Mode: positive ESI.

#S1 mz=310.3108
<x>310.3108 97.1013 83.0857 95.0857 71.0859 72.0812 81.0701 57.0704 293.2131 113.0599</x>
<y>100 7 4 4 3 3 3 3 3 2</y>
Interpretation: Composition C20H40NO+; not identified further. Possibly formed in the source. Elutes at 6.0 min.
Annotated peaks: 310.3108 precursor | 97.1013 C7H13+ | 95.0857 C7H11+ | 83.0857 C6H11+ | 81.0701 C6H9+ | 72.0812 C4H10N+ | 71.0859 C5H11+ | 57.0704 C4H9+

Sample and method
Organism or sample type: Mus musculus
MS platform: Q Exactive
Time: 10 weeks
Material: blood plasma
Title: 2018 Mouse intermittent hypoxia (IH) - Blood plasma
